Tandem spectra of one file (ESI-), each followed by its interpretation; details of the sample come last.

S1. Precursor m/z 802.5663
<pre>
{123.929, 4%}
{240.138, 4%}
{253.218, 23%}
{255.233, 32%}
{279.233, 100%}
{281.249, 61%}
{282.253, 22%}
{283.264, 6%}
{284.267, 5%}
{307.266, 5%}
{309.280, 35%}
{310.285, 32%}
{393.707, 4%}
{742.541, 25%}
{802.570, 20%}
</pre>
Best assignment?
Lipid: PC 34:2 (C42H80NO8P, [M+HCOO]-).
Fragment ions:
- m/z 802.570 C43H81NO10P- (precursor)
- m/z 742.541 C41H77NO8P- (C2H4O2 lost)
- m/z 309.280 C20H37O2-
- m/z 307.266 C20H35O2-
- m/z 283.264 C18H35O2-
- m/z 281.249 C18H33O2-
- m/z 279.233 C18H31O2-
- m/z 255.233 C16H31O2-
- m/z 253.218 C16H29O2-
- m/z 240.138 C9H23NO4P-

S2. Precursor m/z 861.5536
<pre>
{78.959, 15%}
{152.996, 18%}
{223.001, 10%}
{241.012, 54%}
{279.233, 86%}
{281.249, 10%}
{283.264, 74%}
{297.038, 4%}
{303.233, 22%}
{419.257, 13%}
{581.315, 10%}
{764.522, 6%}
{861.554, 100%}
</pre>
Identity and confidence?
Fragments are those of a phosphatidylinositol. Mass fits PI 18:0_18:2, C45H83O13P, as [M-H]-.
Fragment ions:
- m/z 861.554 C45H82O13P- (precursor)
- m/z 419.257 C21H40O6P-
- m/z 303.233 C20H31O2-
- m/z 297.038 C9H14O9P-
- m/z 283.264 C18H35O2-
- m/z 281.249 C18H33O2-
- m/z 279.233 C18H31O2-
- m/z 241.012 C6H10O8P-
- m/z 223.001 C6H8O7P-
- m/z 152.996 C3H6O5P-
- m/z 78.959 O3P-

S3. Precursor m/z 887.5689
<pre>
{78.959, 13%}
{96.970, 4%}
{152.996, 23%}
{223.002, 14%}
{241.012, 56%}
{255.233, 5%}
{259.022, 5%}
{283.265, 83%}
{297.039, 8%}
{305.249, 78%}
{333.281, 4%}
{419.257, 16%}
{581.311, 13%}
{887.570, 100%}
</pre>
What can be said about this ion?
Fragments are those of a phosphatidylinositol. Mass fits PI 18:0_20:3, C47H85O13P, as [M-H]-.
Fragment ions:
- m/z 887.570 C47H84O13P- (precursor)
- m/z 581.311 C27H50O11P-
- m/z 419.257 C21H40O6P-
- m/z 333.281 C22H37O2-
- m/z 305.249 C20H33O2-
- m/z 297.039 C9H14O9P-
- m/z 283.265 C18H35O2-
- m/z 259.022 C6H12O9P-
- m/z 255.233 C16H31O2-
- m/z 241.012 C6H10O8P-
- m/z 223.002 C6H8O7P-
- m/z 152.996 C3H6O5P-
- m/z 96.970 H2O4P-
- m/z 78.959 O3P-

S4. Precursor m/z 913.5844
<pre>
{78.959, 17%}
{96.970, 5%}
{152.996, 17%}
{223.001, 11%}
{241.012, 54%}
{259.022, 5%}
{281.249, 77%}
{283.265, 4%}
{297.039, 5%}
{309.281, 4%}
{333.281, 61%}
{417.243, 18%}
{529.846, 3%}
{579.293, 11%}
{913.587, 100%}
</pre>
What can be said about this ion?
Head-group and chain ions give phosphatidylinositol: PI 18:1_22:3, C49H87O13P, [M-H]-.
Fragment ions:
- m/z 913.587 C49H86O13P- (precursor)
- m/z 579.293 C27H48O11P-
- m/z 417.243 C28H33O3-
- m/z 333.281 C22H37O2-
- m/z 309.281 C20H37O2-
- m/z 297.039 C9H14O9P-
- m/z 283.265 C18H35O2-
- m/z 281.249 C18H33O2-
- m/z 259.022 C6H12O9P-
- m/z 241.012 C6H10O8P-
- m/z 223.001 C6H8O7P-
- m/z 152.996 C3H6O5P-
- m/z 96.970 H2O4P-
- m/z 78.959 O3P-

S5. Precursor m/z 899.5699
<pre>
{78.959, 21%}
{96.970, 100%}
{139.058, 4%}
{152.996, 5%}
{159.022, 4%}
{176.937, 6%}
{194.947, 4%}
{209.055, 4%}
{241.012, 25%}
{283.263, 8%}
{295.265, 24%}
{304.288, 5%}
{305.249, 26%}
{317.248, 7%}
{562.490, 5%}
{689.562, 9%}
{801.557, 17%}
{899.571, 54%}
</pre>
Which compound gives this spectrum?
Head-group and chain ions give phosphatidylinositol: PI 19:1_20:3, C48H85O13P, [M-H]-.
Fragment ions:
- m/z 899.571 C48H84O13P- (precursor)
- m/z 689.562 C43H78O4P-
- m/z 317.248 C21H33O2-
- m/z 305.249 C20H33O2-
- m/z 295.265 C19H35O2-
- m/z 241.012 C6H10O8P-
- m/z 159.022 C6H8O3P-
- m/z 152.996 C3H6O5P-
- m/z 96.970 H2O4P-
- m/z 78.959 O3P-

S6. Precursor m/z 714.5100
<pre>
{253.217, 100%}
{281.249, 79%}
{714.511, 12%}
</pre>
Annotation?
phosphatidylethanolamine; PE 16:1_18:1; C39H74NO8P; [M-H]-. Chain lengths come from the fragments; sn-positions and double-bond positions are open.
Fragment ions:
- m/z 714.511 C39H73NO8P- (precursor)
- m/z 281.249 C18H33O2-
- m/z 253.217 C16H29O2-

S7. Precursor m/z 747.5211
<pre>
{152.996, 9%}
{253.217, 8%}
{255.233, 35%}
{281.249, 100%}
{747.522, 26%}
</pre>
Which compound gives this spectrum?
Head-group and chain ions give phosphatidylglycerol (or its isomer BMP): PG 16:0_18:1, C40H77O10P, [M-H]-.
Fragment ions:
- m/z 747.522 C40H76O10P- (precursor)
- m/z 281.249 C18H33O2-
- m/z 255.233 C16H31O2-
- m/z 253.217 C16H29O2-
- m/z 152.996 C3H6O5P-

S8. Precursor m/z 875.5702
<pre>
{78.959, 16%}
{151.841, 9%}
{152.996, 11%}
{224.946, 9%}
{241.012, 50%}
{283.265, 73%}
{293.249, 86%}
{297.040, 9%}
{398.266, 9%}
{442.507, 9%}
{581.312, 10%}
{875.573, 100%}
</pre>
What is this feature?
[M-H]- of PI 18:0_19:2, C46H85O13P (rule-based lipid annotation). Chain lengths come from the fragments; sn-positions and double-bond positions are open.
Fragment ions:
- m/z 875.573 C46H84O13P- (precursor)
- m/z 581.312 C27H50O11P-
- m/z 297.040 C16H9O6-
- m/z 293.249 C19H33O2-
- m/z 283.265 C18H35O2-
- m/z 241.012 C6H10O8P-
- m/z 152.996 C3H6O5P-
- m/z 78.959 O3P-

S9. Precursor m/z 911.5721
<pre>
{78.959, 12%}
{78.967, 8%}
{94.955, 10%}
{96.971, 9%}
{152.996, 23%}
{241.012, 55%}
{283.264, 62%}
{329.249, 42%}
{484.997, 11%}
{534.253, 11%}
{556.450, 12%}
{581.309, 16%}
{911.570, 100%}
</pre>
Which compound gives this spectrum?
Lipid: PI 18:0_22:5 (C49H85O13P, [M-H]-).
Fragment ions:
- m/z 911.570 C49H84O13P- (precursor)
- m/z 581.309 C27H50O11P-
- m/z 556.450 C36H60O4-•
- m/z 329.249 C22H33O2-
- m/z 283.264 C18H35O2-
- m/z 241.012 C6H10O8P-
- m/z 152.996 C3H6O5P-
- m/z 96.971 H2O4P-
- m/z 78.959 O3P-

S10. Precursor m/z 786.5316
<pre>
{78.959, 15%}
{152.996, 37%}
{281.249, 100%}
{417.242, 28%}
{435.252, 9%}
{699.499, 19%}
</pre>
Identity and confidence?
PS 18:1_18:1, C42H78NO10P, [M-H]-; phosphatidylserine by its class-specific fragments.
Fragment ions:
- m/z 699.499 C39H72O8P- (C3H5NO2 lost)
- m/z 435.252 C21H40O7P-
- m/z 417.242 C21H38O6P-
- m/z 281.249 C18H33O2-
- m/z 152.996 C3H6O5P-
- m/z 78.959 O3P-

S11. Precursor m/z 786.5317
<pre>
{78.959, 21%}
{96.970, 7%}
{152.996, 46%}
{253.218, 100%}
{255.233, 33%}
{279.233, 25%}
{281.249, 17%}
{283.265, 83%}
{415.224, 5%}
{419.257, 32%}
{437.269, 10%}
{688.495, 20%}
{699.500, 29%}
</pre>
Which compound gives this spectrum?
Lipid: PS 36:2 (C42H78NO10P, [M-H]-).
Fragment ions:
- m/z 688.495 C37H71NO8P- (C5H6O2 lost)
- m/z 437.269 C21H42O7P-
- m/z 419.257 C21H40O6P-
- m/z 415.224 C21H36O6P-
- m/z 283.265 C18H35O2-
- m/z 281.249 C18H33O2-
- m/z 279.233 C18H31O2-
- m/z 255.233 C16H31O2-
- m/z 253.218 C16H29O2-
- m/z 152.996 C3H6O5P-
- m/z 96.970 H2O4P-
- m/z 78.959 O3P-

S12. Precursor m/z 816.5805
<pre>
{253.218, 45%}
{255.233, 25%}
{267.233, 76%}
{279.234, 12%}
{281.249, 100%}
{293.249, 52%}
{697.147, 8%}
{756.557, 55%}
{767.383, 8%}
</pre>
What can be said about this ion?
Level 3: PC 35:2 | C43H82NO8P | [M+HCOO]-.
Fragment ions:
- m/z 756.557 C42H79NO8P- (C2H4O2 lost)
- m/z 293.249 C19H33O2-
- m/z 281.249 C18H33O2-
- m/z 279.234 C18H31O2-
- m/z 267.233 C17H31O2-
- m/z 255.233 C16H31O2-
- m/z 253.218 C16H29O2-

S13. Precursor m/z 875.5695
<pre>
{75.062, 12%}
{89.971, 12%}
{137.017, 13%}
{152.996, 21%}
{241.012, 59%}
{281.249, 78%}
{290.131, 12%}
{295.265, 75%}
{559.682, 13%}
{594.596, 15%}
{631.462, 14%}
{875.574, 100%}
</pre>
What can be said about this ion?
Fragments are those of a phosphatidylinositol. Mass fits PI 18:1_19:1, C46H85O13P, as [M-H]-.
Fragment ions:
- m/z 875.574 C46H84O13P- (precursor)
- m/z 295.265 C19H35O2-
- m/z 290.131 C20H18O2-•
- m/z 281.249 C18H33O2-
- m/z 241.012 C6H10O8P-
- m/z 152.996 C3H6O5P-

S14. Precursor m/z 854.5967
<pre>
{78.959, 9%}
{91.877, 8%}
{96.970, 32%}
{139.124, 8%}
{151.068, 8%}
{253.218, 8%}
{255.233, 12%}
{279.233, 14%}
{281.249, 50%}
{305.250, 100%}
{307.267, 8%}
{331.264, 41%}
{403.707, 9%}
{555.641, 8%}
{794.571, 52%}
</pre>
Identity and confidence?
Fragments are those of a phosphatidylcholine. Mass fits PC 18:1_20:3, C46H84NO8P, as [M+HCOO]-.
Fragment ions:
- m/z 794.571 C45H81NO8P- (C2H4O2 lost)
- m/z 331.264 C22H35O2-
- m/z 305.250 C20H33O2-
- m/z 281.249 C18H33O2-
- m/z 279.233 C18H31O2-
- m/z 255.233 C16H31O2-
- m/z 253.218 C16H29O2-
- m/z 96.970 H2O4P-
- m/z 78.959 O3P-

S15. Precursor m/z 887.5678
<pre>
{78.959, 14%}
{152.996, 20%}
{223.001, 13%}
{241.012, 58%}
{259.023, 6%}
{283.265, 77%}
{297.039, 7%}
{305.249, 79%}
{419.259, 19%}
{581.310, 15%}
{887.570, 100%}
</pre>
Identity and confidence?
Level 3: PI 18:0_20:3 | C47H85O13P | [M-H]-.
Fragment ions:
- m/z 887.570 C47H84O13P- (precursor)
- m/z 581.310 C27H50O11P-
- m/z 305.249 C20H33O2-
- m/z 297.039 C9H14O9P-
- m/z 283.265 C18H35O2-
- m/z 259.023 C6H12O9P-
- m/z 241.012 C6H10O8P-
- m/z 223.001 C6H8O7P-
- m/z 152.996 C3H6O5P-
- m/z 78.959 O3P-

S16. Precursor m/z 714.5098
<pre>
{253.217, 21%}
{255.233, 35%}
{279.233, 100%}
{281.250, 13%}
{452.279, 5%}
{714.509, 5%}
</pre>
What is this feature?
Lipid: PE 34:2 (C39H74NO8P, [M-H]-).
Fragment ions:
- m/z 714.509 C39H73NO8P- (precursor)
- m/z 452.279 C21H43NO7P-
- m/z 281.250 C18H33O2-
- m/z 279.233 C18H31O2-
- m/z 255.233 C16H31O2-
- m/z 253.217 C16H29O2-

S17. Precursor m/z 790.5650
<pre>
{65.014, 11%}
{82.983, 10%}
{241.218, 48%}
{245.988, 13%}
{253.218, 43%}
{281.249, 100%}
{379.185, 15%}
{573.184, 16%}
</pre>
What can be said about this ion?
Ion C42H81NO10P-, likely [M+HCOO]- of C41H80NO8P; structure open. Class: Glycerophospholipids.
Fragment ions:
- m/z 281.249 C18H33O2-
- m/z 253.218 C16H29O2-
- m/z 241.218 C15H29O2-

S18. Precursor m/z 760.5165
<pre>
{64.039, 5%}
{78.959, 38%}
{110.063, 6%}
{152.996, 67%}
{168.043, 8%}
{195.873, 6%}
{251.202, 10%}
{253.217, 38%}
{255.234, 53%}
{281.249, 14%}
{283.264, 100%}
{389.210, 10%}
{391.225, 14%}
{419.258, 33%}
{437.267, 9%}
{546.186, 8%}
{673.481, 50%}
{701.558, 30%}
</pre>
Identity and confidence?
Lipid: PS 34:1 (C40H76NO10P, [M-H]-).
Fragment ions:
- m/z 673.481 C37H70O8P- (C3H5NO2 lost)
- m/z 437.267 C21H42O7P-
- m/z 419.258 C21H40O6P-
- m/z 391.225 C19H36O6P-
- m/z 389.210 C19H34O6P-
- m/z 283.264 C18H35O2-
- m/z 281.249 C18H33O2-
- m/z 255.234 C16H31O2-
- m/z 253.217 C16H29O2-
- m/z 251.202 C16H27O2-
- m/z 168.043 C4H11NO4P-
- m/z 152.996 C3H6O5P-
- m/z 78.959 O3P-

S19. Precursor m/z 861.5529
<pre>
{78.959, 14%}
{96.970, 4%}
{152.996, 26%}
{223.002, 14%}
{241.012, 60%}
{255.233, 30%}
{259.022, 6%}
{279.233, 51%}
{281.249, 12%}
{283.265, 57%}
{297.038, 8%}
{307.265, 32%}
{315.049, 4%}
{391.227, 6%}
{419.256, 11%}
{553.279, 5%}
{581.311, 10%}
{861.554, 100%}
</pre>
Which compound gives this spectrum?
Lipid: PI 36:2 (C45H83O13P, [M-H]-).
Fragment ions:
- m/z 861.554 C45H82O13P- (precursor)
- m/z 581.311 C27H50O11P-
- m/z 553.279 C25H46O11P-
- m/z 419.256 C21H40O6P-
- m/z 315.049 C9H16O10P-
- m/z 307.265 C20H35O2-
- m/z 297.038 C9H14O9P-
- m/z 283.265 C18H35O2-
- m/z 281.249 C18H33O2-
- m/z 279.233 C18H31O2-
- m/z 259.022 C6H12O9P-
- m/z 255.233 C16H31O2-
- m/z 241.012 C6H10O8P-
- m/z 223.002 C6H8O7P-
- m/z 152.996 C3H6O5P-
- m/z 96.970 H2O4P-
- m/z 78.959 O3P-

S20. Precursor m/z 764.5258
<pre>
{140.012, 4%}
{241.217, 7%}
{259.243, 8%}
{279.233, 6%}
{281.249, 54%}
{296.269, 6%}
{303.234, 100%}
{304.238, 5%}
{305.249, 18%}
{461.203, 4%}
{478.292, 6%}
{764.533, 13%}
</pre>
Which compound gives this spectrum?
phosphatidylethanolamine; PE 18:1_20:4; C43H76NO8P; [M-H]-.
Fragment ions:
- m/z 764.533 C43H75NO8P- (precursor)
- m/z 305.249 C20H33O2-
- m/z 303.234 C20H31O2-
- m/z 281.249 C18H33O2-
- m/z 279.233 C18H31O2-
- m/z 259.243 C19H31-
- m/z 241.217 C15H29O2-
- m/z 140.012 C2H7NO4P-

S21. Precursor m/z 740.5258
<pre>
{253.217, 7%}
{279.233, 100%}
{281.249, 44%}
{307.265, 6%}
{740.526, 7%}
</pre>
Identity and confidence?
[M-H]- of PE 18:1_18:2, C41H76NO8P (rule-based lipid annotation).
Fragment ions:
- m/z 740.526 C41H75NO8P- (precursor)
- m/z 307.265 C20H35O2-
- m/z 281.249 C18H33O2-
- m/z 279.233 C18H31O2-
- m/z 253.217 C16H29O2-

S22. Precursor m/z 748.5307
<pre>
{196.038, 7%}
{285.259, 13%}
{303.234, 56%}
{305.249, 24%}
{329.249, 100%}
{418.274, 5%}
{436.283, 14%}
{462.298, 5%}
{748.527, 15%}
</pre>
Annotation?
Ion formula C43H75NO7P-; adduct and structure open. Class: Glycerophospholipids.
Fragment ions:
- m/z 748.527 C43H75NO7P- (precursor)
- m/z 462.298 C23H45NO6P-
- m/z 436.283 C21H43NO6P-
- m/z 418.274 C21H41NO5P-
- m/z 329.249 C22H33O2-
- m/z 305.249 C20H33O2-
- m/z 303.234 C20H31O2-
- m/z 285.259 C21H33-
- m/z 196.038 C5H11NO5P-

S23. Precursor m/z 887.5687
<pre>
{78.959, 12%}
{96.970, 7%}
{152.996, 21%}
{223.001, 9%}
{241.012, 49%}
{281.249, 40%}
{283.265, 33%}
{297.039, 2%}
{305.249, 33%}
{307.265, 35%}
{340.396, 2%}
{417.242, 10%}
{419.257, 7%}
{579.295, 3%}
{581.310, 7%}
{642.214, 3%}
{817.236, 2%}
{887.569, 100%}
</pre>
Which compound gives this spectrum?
PI 38:3, C47H85O13P, [M-H]-; phosphatidylinositol by its class-specific fragments.
Fragment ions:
- m/z 887.569 C47H84O13P- (precursor)
- m/z 581.310 C27H50O11P-
- m/z 579.295 C27H48O11P-
- m/z 419.257 C21H40O6P-
- m/z 417.242 C21H38O6P-
- m/z 307.265 C20H35O2-
- m/z 305.249 C20H33O2-
- m/z 297.039 C9H14O9P-
- m/z 283.265 C18H35O2-
- m/z 281.249 C18H33O2-
- m/z 241.012 C6H10O8P-
- m/z 223.001 C6H8O7P-
- m/z 152.996 C3H6O5P-
- m/z 96.970 H2O4P-
- m/z 78.959 O3P-

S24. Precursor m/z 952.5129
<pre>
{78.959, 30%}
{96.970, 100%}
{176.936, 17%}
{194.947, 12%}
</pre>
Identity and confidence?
No confident match or formula.

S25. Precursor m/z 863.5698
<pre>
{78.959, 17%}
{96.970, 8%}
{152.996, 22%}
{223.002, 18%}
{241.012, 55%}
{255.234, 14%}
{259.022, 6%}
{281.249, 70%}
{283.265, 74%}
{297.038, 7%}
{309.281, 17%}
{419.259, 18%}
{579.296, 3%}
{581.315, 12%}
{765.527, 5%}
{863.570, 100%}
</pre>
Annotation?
Level 3: PI 18:0_18:1 | C45H85O13P | [M-H]-.
Fragment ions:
- m/z 863.570 C45H84O13P- (precursor)
- m/z 765.527 C40H78O11P- (C5H6O2 lost)
- m/z 579.296 C27H48O11P-
- m/z 309.281 C20H37O2-
- m/z 297.038 C9H14O9P-
- m/z 283.265 C18H35O2-
- m/z 281.249 C18H33O2-
- m/z 259.022 C6H12O9P-
- m/z 255.234 C16H31O2-
- m/z 241.012 C6H10O8P-
- m/z 223.002 C6H8O7P-
- m/z 152.996 C3H6O5P-
- m/z 96.970 H2O4P-
- m/z 78.959 O3P-

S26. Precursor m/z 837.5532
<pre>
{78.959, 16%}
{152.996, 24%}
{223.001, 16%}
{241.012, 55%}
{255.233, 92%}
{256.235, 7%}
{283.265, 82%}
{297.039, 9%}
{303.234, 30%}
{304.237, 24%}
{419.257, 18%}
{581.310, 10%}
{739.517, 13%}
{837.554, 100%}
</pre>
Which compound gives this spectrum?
phosphatidylinositol; PI 16:0_18:0; C43H83O13P; [M-H]-. Branching and the place of the chain on the backbone are not determined.
Fragment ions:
- m/z 837.554 C43H82O13P- (precursor)
- m/z 739.517 C38H76O11P- (C5H6O2 lost)
- m/z 581.310 C27H50O11P-
- m/z 419.257 C21H40O6P-
- m/z 303.234 C20H31O2-
- m/z 297.039 C9H14O9P-
- m/z 283.265 C18H35O2-
- m/z 255.233 C16H31O2-
- m/z 241.012 C6H10O8P-
- m/z 223.001 C6H8O7P-
- m/z 152.996 C3H6O5P-
- m/z 78.959 O3P-

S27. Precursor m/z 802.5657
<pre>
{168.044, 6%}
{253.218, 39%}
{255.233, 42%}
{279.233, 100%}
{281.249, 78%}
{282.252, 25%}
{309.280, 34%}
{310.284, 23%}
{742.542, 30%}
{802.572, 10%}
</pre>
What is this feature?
Fragments are those of a phosphatidylcholine. Mass fits PC 34:2, C42H80NO8P, as [M+HCOO]-.
Fragment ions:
- m/z 742.542 C41H77NO8P- (C2H4O2 lost)
- m/z 309.280 C20H37O2-
- m/z 281.249 C18H33O2-
- m/z 279.233 C18H31O2-
- m/z 255.233 C16H31O2-
- m/z 253.218 C16H29O2-
- m/z 168.044 C4H11NO4P-

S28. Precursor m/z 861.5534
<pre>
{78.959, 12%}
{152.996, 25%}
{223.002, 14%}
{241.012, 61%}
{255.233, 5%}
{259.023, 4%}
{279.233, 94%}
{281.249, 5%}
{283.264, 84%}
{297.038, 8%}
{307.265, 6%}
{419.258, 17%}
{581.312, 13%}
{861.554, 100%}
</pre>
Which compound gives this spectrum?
[M-H]- of PI 18:0_18:2, C45H83O13P (rule-based lipid annotation).
Fragment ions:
- m/z 861.554 C45H82O13P- (precursor)
- m/z 581.312 C27H50O11P-
- m/z 307.265 C20H35O2-
- m/z 297.038 C9H14O9P-
- m/z 283.264 C18H35O2-
- m/z 281.249 C18H33O2-
- m/z 279.233 C18H31O2-
- m/z 259.023 C6H12O9P-
- m/z 255.233 C16H31O2-
- m/z 241.012 C6H10O8P-
- m/z 223.002 C6H8O7P-
- m/z 152.996 C3H6O5P-
- m/z 78.959 O3P-

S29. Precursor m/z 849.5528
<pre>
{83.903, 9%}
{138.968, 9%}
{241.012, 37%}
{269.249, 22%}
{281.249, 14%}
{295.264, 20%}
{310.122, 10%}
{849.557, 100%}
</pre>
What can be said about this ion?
Lipid: PI 17:0_18:1 (C44H83O13P, [M-H]-).
Fragment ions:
- m/z 849.557 C44H82O13P- (precursor)
- m/z 310.122 C19H18O4-•
- m/z 295.264 C19H35O2-
- m/z 281.249 C18H33O2-
- m/z 269.249 C17H33O2-
- m/z 241.012 C6H10O8P-

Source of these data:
Organism: Homo sapiens
Acquired on: Thermo Q Exactive Orbitrap
Material: LNCaP AI cells
Method: negative polarity, reversed-phase C18
Strain: LNCaP AI
Extract: butanol-methanol (1:1)
Run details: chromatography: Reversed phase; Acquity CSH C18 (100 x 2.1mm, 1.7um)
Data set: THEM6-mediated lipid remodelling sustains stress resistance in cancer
